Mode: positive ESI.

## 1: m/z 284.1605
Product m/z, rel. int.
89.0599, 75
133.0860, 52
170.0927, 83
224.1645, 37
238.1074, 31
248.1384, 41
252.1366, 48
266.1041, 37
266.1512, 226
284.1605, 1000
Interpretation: Ion formula C13H22N3O4+; adduct and structure open. Estimated probability 0.91. RT = 213 s.
Annotated peaks: 89.0599 C4H9O2+; 133.0860 C6H13O3+; 170.0927 C7H12N3O2+; 238.1074 C12H16NO4+; 266.1512 C13H20N3O3+; 284.1605 precursor

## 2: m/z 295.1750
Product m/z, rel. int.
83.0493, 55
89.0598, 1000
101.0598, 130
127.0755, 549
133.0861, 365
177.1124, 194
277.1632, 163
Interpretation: Level 3: related to the [M+H]+ ion of Tetraethyleneglycol monobutyl ether, CCCCOCCOCCOCCOCCO, with +CO2 (+43.9898 Da). 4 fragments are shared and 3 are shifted. That gives C13H26O7 ([M+H]+). The scaffold is a hypothesis. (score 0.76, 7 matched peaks). RT = 247 s.
Annotated peaks: 89.0598 C4H9O2+; 101.0598 C5H9O2+; 127.0755 C7H11O2+; 133.0861 C6H13O3+; 177.1124 C8H17O4+

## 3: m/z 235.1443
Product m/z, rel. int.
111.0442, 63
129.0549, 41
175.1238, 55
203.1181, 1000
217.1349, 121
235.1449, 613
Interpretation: Ion C13H19N2O2+, likely [M+H]+ of C13H18N2O2; structure open. Estimated probability 0.74. RT = 216 s.
Annotated peaks: 111.0442 C6H7O2+; 175.1238 C11H15N2+; 203.1181 C12H15N2O+; 235.1449 precursor

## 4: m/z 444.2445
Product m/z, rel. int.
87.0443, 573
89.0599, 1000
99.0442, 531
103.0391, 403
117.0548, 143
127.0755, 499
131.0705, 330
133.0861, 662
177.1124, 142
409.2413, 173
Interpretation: Ion C18H38NO11+, likely [M+NH4]+ of C18H34O11; structure open. Estimated probability 0.90. RT = 288 s.
Candidates for C18H34O11 [M+NH4]+, with the chance of each: O=C(O)CCOCCOCCOCCOCCOCCOCCOCCC(=O)O (0.12); not listed (0.88)
Annotated peaks: 87.0443 C4H7O2+; 89.0599 C4H9O2+; 99.0442 C5H7O2+; 103.0391 C4H7O3+; 117.0548 C5H9O3+; 127.0755 C7H11O2+; 131.0705 C6H11O3+; 133.0861 C6H13O3+; 177.1124 C8H17O4+

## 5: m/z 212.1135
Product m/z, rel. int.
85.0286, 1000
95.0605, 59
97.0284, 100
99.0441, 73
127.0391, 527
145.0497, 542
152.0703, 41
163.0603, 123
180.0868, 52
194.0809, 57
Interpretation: Ion C7H18NO6+, likely [M+NH4]+ of C7H14O6; structure open. Estimated probability 0.97. RT = 52 s.
Candidates for C7H14O6 [M+NH4]+, with the chance of each: Methyl beta-galactoside, COC1OC(CO)C(O)C(O)C1O (0.50); 1-(5-hydroxy-4-methoxy-1,3-dioxan-2-yl)ethane-1,2-diol, COC1OC(C(O)CO)OCC1O (0.11); not listed (0.39)
Annotated peaks: 85.0286 C4H5O2+; 97.0284 C5H5O2+; 99.0441 C5H7O2+; 127.0391 C6H7O3+; 145.0497 C6H9O4+; 163.0603 C6H11O5+; 180.0868 C6H14NO5+

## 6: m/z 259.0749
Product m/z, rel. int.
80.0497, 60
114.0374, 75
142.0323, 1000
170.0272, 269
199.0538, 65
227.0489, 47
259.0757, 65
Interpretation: Ion C10H15N2O4S+, likely [M+H]+ of C10H14N2O4S; structure open. Estimated probability 0.97. RT = 211 s.
Annotated peaks: 80.0497 C5H6N+; 114.0374 C5H8NS+; 142.0323 C6H8NOS+; 170.0272 C7H8NO2S+; 199.0538 C8H11N2O2S+; 227.0489 C9H11N2O3S+; 259.0757 precursor

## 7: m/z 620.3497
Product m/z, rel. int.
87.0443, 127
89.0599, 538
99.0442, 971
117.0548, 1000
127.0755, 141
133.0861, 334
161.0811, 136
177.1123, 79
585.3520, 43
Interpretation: Ion C26H54NO15+, likely [M+NH4]+ of C26H50O15; structure open. Estimated probability 0.98. RT = 325 s.
Candidates for C26H50O15 [M+NH4]+, with the chance of each: O=C(O)CCOCCOCCOCCOCCOCCOCCOCCOCCOCCOCCOCCC(=O)O (0.46); COC(=O)COCCOCCOCCOCCOCCOCCOCCOCCOCCOCCOCC(=O)OC (0.03); not listed (0.51)
Annotated peaks: 87.0443 C4H7O2+; 89.0599 C4H9O2+; 99.0442 C5H7O2+; 117.0548 C5H9O3+; 127.0755 C7H11O2+; 133.0861 C6H13O3+; 161.0811 C7H13O4+; 177.1123 C8H17O4+

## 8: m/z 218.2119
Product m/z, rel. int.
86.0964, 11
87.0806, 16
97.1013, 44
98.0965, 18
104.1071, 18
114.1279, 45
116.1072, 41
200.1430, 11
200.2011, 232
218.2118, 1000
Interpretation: Ion C12H28NO2+, likely [M+H]+ of C12H27NO2; structure open. Estimated probability 0.98. RT = 155 s.
Annotated peaks: 86.0964 C5H12N+; 87.0806 C5H11O+; 97.1013 C7H13+; 98.0965 C6H12N+; 104.1071 C5H14NO+; 114.1279 C7H16N+; 116.1072 C6H14NO+; 200.2011 C12H26NO+; 218.2118 precursor

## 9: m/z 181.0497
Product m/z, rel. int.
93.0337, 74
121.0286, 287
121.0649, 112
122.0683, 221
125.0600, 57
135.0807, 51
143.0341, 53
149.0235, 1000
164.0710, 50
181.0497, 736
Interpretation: Ion formula C9H9O4+; adduct and structure open. Estimated probability 1.00. RT = 199 s.
Annotated peaks: 93.0337 C6H5O+; 121.0286 C7H5O2+; 125.0600 C7H9O2+; 143.0341 C6H7O4+; 149.0235 C8H5O3+; 181.0497 precursor

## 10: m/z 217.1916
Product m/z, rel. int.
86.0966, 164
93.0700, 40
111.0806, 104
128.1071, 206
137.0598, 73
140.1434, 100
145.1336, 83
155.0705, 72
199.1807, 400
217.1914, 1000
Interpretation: Ion C11H25N2O2+, likely [M+H]+ of C11H24N2O2; structure open. Estimated probability 0.98. RT = 57 s.
Annotated peaks: 86.0966 C5H12N+; 93.0700 C7H9+; 111.0806 C7H11O+; 128.1071 C7H14NO+; 140.1434 C9H18N+; 145.1336 C7H17N2O+; 199.1807 C11H23N2O+; 217.1914 precursor

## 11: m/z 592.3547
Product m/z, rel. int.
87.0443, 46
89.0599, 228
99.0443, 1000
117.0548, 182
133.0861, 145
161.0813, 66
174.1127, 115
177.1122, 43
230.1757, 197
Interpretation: Ion C25H54NO14+, likely [M+NH4]+ of C25H50O14; structure open. Likely class: Carboxylic acids and derivatives. Estimated probability 0.95. RT = 284 s.
Candidates for C25H50O14 [M+NH4]+, with the chance of each: O=C(O)CCOCCOCCOCCOCCOCCOCCOCCOCCOCCOCCOCCO (0.09); COC(=O)COCCOCCOCCOCCOCCOCCOCCOCCOCCOCCOCCO (0.04); O=C(CCOCCOCCOCCOCCOCCOCCO)OCCOCCOCCOCCOCCO (in silico) (0.03); not listed (0.84)
Annotated peaks: 87.0443 C4H7O2+; 89.0599 C4H9O2+; 99.0443 C5H7O2+; 117.0548 C5H9O3+; 133.0861 C6H13O3+; 161.0813 C7H13O4+; 174.1127 C8H16NO3+; 177.1122 C8H17O4+; 230.1757 C12H24NO3+

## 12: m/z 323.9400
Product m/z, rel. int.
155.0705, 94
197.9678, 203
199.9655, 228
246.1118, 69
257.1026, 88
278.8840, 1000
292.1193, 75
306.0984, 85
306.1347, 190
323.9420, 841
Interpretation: Unknown. RT = 228 s

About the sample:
Source given for the study: environmental samples
Instrument: Q Exactive
Run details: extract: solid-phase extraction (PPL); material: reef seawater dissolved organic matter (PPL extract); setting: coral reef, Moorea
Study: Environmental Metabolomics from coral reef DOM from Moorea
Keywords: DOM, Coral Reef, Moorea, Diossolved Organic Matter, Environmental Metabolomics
